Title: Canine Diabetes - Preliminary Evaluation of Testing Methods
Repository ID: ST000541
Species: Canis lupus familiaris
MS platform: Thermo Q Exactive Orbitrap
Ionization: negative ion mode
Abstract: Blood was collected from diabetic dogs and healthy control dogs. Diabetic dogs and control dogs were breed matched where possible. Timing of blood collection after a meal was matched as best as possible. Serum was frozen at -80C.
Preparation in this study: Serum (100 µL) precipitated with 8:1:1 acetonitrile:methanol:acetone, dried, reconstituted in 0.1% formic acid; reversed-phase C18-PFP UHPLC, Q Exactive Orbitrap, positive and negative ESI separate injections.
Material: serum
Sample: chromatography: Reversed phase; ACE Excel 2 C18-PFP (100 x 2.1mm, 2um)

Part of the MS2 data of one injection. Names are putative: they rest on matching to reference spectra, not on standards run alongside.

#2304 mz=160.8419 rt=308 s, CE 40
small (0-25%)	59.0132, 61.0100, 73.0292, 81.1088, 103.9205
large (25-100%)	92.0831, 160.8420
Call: No confident match or formula.

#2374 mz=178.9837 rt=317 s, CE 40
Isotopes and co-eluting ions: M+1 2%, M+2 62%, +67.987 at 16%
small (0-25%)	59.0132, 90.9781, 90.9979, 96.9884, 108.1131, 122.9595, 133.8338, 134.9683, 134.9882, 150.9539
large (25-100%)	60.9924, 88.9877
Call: Unassigned.

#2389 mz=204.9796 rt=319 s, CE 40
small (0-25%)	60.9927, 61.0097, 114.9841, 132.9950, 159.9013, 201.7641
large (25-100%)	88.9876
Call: Not annotated.

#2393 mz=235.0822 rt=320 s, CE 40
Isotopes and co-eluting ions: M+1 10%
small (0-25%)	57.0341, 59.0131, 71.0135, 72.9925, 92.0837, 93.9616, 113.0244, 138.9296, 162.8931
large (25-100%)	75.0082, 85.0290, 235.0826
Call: Ion C9H15O7-, likely [M-H]- of C9H16O7; structure open. Likely class: Organooxygen compounds. (p = 0.99).
Peaks: m/z 235.0826 C9H15O7- (precursor) | m/z 113.0244 C5H5O3- (C4H10O4 lost) | m/z 85.0290 C4H5O2- (C5H10O5 lost) | m/z 75.0082 C2H3O3- (C7H12O4 lost) | m/z 72.9925 C2HO3- (C7H14O4 lost) | m/z 71.0135 C3H3O2- (C6H12O5 lost) | m/z 59.0131 C2H3O2- (C7H12O5 lost) | m/z 57.0341 C3H5O- (C6H10O6 lost)

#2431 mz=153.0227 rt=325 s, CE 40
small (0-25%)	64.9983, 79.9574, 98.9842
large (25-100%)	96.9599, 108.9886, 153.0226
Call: Ion C4H9O4S-, likely [M-H]- of C4H10O4S; structure open. Likely class: Organic sulfuric acids and derivatives. (p = 1.00).
Peaks: m/z 153.0226 C4H9O4S- (precursor) | m/z 96.9599 HO4S- (C4H8 lost)
Candidates for C4H10O4S [M-H]-, with the chance of each: 0.29 Butyl hydrogen sulfate, CCCCOS(=O)(=O)O | 0.05 2-methylpropyl hydrogen sulfate, CC(C)COS(=O)(=O)O | 0.66 other

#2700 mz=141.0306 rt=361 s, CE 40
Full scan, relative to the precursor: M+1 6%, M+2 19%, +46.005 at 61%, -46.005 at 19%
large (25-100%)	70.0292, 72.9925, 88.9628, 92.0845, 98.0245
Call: Composition C5H5N2O3-; not identified further. (p = 0.98).
Peaks: m/z 98.0245 C4H4NO2- (HNCO lost) | m/z 72.9925 C2HO3- (C3H4N2 lost) | m/z 70.0292 C3H4NO- (C2HNO2 lost)

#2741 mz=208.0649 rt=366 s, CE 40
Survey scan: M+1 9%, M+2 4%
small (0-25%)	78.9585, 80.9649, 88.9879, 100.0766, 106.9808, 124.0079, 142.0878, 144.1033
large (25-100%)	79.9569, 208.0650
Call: Ion C7H14NO4S-, likely [M-H]- of C7H15NO4S; structure open. (p = 0.98).
Peaks: m/z 208.0650 C7H14NO4S- (precursor) | m/z 144.1033 C7H14NO2- (O2S lost) | m/z 142.0878 C7H12NO2- (H2O2S lost) | m/z 124.0079 C2H6NO3S- (C5H8O lost) | m/z 106.9808 C2H3O3S- (C5H11NO lost) | m/z 100.0766 C5H10NO- (C2H4O3S lost) | m/z 80.9649 HO3S- (C7H13NO lost)

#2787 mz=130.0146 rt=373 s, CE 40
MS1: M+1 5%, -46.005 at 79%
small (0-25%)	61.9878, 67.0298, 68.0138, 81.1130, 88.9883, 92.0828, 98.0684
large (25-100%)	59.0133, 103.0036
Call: Composition C4H4NO4-; not identified further. (p = 0.98).
Peaks: m/z 103.0036 C3H3O4- (HCN lost) | m/z 59.0133 C2H3O2- (C2HNO2 lost)

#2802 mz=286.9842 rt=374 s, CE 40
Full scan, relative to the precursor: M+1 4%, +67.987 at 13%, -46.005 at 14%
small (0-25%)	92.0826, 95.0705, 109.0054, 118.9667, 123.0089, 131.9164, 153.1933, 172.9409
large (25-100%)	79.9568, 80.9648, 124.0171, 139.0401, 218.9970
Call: Composition C8H8NaO8S-; not identified further. Likely class: Organic sulfuric acids and derivatives. Another ion of the same compound would help confirm this. (p = 0.94).
Peaks: m/z 218.9970 C7H7O6S- (CHNaO2 lost) | m/z 139.0401 C7H7O3- (CHNaO5S lost) | m/z 124.0171 C6H4O3-• | m/z 80.9648 HO3S-

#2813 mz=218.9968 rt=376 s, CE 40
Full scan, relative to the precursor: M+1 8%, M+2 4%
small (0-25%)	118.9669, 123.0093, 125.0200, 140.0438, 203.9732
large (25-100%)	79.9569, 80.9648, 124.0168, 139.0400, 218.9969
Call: Composition C7H7O6S-; not identified further. Likely class: Organic sulfuric acids and derivatives. (p = 1.00).
Peaks: m/z 218.9969 C7H7O6S- (precursor) | m/z 139.0400 C7H7O3- (SO3 lost) | m/z 124.0168 C6H4O3-• | m/z 80.9648 HO3S- (C7H6O3 lost)

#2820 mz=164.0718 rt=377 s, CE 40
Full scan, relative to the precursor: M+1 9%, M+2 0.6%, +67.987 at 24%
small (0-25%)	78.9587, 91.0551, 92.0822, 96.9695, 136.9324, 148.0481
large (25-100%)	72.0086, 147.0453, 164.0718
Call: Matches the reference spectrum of Phenylalanine. Formula C9H11NO2, ion [M-H]-, structure NC(Cc1ccccc1)C(=O)O.
Peaks: m/z 164.0718 C9H10NO2- (precursor) | m/z 147.0453 C9H7O2- (NH3 lost) | m/z 91.0551 C7H7- (piece *Cc1ccccc1) | m/z 72.0086 C2H2NO2- (C7H8 lost)

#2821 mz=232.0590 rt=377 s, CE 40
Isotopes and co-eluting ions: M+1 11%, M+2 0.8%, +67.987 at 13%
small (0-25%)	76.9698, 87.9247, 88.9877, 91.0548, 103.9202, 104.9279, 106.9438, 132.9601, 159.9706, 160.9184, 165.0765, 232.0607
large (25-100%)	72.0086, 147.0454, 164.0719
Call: [M-H+HCOONa]- of C9H11NO2: Phenylalanine, NC(Cc1ccccc1)C(=O)O. Likely class: Carboxylic acids and derivatives. Another ion of the same compound would help confirm this. (p = 0.90).
Peaks: m/z 232.0607 C10H11NNaO4- (precursor) | m/z 164.0719 C9H10NO2- (CHNaO2 lost) | m/z 147.0454 C9H7O2- (piece *C(Cc1ccccc1)C(=O)O) | m/z 88.9877 C2HO4- (C8H10NNa lost) | m/z 72.0086 C2H2NO2- (C8H9NaO2 lost)

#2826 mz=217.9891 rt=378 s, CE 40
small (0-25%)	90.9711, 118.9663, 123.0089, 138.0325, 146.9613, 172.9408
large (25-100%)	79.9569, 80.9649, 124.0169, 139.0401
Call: Unassigned.

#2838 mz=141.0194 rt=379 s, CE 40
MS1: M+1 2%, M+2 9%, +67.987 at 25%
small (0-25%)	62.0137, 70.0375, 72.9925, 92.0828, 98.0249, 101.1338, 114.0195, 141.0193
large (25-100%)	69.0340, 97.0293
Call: Ion C6H5O4-, likely [M-H]- of C6H6O4; structure open. (p = 0.95).
Peaks: m/z 141.0193 C6H5O4- (precursor) | m/z 97.0293 C5H5O2- (CO2 lost) | m/z 72.9925 C2HO3- (C4H4O lost) | m/z 69.0340 C4H5O- (C2O3 lost)
Candidates for C6H6O4 [M-H]-, with the chance of each: 0.12 4-hydroxymuconic semialdehyde, O=CC=C(O)C=CC(=O)O | 0.10 5-hydroxymethyl-2-furancarboxylic acid, O=C(O)c1ccc(CO)o1 | 0.04 2-hydroxy-6-oxohexa-2,4-dienoic acid, O=CC=CC=C(O)C(=O)O | 0.04 cis,cis-muconic acid, O=C(O)C=CC=CC(=O)O | 0.70 other

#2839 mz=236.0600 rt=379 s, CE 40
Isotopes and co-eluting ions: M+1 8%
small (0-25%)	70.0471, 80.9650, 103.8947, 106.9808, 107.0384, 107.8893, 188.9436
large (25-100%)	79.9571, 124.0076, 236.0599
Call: Ion C8H14NO5S-, likely [M-H]- of C8H15NO5S; structure open. (p = 0.93).
Peaks: m/z 236.0599 C8H14NO5S- (precursor) | m/z 124.0076 C2H6NO3S- (C6H8O2 lost) | m/z 107.0384 C6H5NO-• | m/z 106.9808 C2H3O3S- (C6H11NO2 lost) | m/z 80.9650 HO3S- (C8H13NO2 lost)

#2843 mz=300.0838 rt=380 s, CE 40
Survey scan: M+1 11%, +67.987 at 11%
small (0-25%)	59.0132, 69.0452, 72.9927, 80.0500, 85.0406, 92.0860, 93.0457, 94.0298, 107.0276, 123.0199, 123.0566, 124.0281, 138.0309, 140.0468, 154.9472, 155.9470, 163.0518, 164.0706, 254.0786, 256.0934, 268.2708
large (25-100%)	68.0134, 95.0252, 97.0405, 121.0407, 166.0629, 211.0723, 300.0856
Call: Composition C11H14N3O7-; not identified further. (p = 0.97).
Peaks: m/z 300.0856 C11H14N3O7- (precursor) | m/z 256.0934 C10H14N3O5- (CO2 lost) | m/z 254.0786 C10H12N3O5- (CH2O2 lost) | m/z 211.0723 C9H11N2O4- (C2H3NO3 lost) | m/z 166.0629 C7H8N3O2- (C4H6O5 lost) | m/z 163.0518 C8H7N2O2- (C3H7NO5 lost) | m/z 140.0468 C5H6N3O2- (C6H8O5 lost) | m/z 138.0309 C5H4N3O2- (C6H10O5 lost) | m/z 123.0566 C6H7N2O- (C5H7NO6 lost) | m/z 123.0199 C5H3N2O2- (C6H11NO5 lost) | m/z 121.0407 C6H5N2O- (C5H9NO6 lost) | m/z 97.0405 C4H5N2O- | m/z 95.0252 C4H3N2O- | m/z 94.0298 C5H4NO- | m/z 93.0457 C5H5N2- | m/z 85.0406 C3H5N2O- | m/z 72.9927 C2HO3- | m/z 69.0452 C3H5N2- | m/z 68.0134 C3H2NO- | m/z 59.0132 C2H3O2-

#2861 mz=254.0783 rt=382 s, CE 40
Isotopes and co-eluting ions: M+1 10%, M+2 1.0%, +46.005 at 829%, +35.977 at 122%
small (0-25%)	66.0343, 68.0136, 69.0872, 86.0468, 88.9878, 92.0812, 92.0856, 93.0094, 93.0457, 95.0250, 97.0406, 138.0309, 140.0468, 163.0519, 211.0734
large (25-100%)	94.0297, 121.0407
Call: Composition C10H12N3O5-; not identified further. (p = 1.00).
Peaks: m/z 211.0734 C9H11N2O4- (HNCO lost) | m/z 163.0519 C8H7N2O2- (C2H5NO3 lost) | m/z 138.0309 C5H4N3O2- (C5H8O3 lost) | m/z 121.0407 C6H5N2O- (C4H7NO4 lost) | m/z 95.0250 C4H3N2O- (C6H9NO4 lost) | m/z 94.0297 C5H4NO- (C5H8N2O4 lost) | m/z 93.0457 C5H5N2- (C5H7NO5 lost) | m/z 68.0136 C3H2NO- (C7H10N2O4 lost) | m/z 66.0343 C4H4N- (C6H8N2O5 lost)

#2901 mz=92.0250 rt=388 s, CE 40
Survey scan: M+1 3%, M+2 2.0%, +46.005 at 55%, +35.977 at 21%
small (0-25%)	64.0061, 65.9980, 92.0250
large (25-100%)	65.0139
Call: Ion C4H2N3-, likely [M-H]- of C4H3N3; structure open. Likely class: Organonitrogen compounds. (p = 0.99).
Peaks: m/z 92.0250 C4H2N3- (precursor) | m/z 65.0139 C3HN2- (HCN lost)
Candidates for C4H3N3 [M-H]-, with the chance of each: 0.29 2-(aminomethylidene)propanedinitrile, N#CC(C#N)=CN | 0.05 2-aminobut-2-enedinitrile, N#CC=C(N)C#N | 0.04 1H-pyrazole-4-carbonitrile, N#Cc1cn[nH]c1 | 0.62 other

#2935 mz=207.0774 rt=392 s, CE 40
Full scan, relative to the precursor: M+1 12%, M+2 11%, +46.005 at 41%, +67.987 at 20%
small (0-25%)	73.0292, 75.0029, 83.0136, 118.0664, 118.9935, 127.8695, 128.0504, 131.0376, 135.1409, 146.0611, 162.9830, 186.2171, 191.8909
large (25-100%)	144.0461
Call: [M-H]- of C10H12N2O3: Kynurenine, Nc1ccccc1C(=O)CC(N)C(=O)O. Likely class: Organooxygen compounds. (p = 0.94).
Peaks: m/z 146.0611 C9H8NO- (CH3NO2 lost) | m/z 144.0461 C9H6NO- (CH5NO2 lost) | m/z 131.0376 C8H5NO-• | m/z 128.0504 C9H6N- (CH5NO3 lost) | m/z 118.0664 C8H8N- (C2H3NO3 lost) | m/z 83.0136 C4H3O2- (C6H8N2O lost) | m/z 73.0292 C3H5O2- (C7H6N2O lost)
Candidates for C10H12N2O3 [M-H]-, with the chance of each: 0.94 Kynurenine, Nc1ccccc1C(=O)CC(N)C(=O)O | 0.06 other

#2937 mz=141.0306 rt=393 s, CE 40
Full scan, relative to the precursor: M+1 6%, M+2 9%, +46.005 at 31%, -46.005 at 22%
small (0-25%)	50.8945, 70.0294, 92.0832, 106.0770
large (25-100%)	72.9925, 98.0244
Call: Composition C5H5N2O3-; not identified further. (p = 1.00).
Peaks: m/z 98.0244 C4H4NO2- (HNCO lost) | m/z 72.9925 C2HO3- (C3H4N2 lost) | m/z 70.0294 C3H4NO- (C2HNO2 lost)
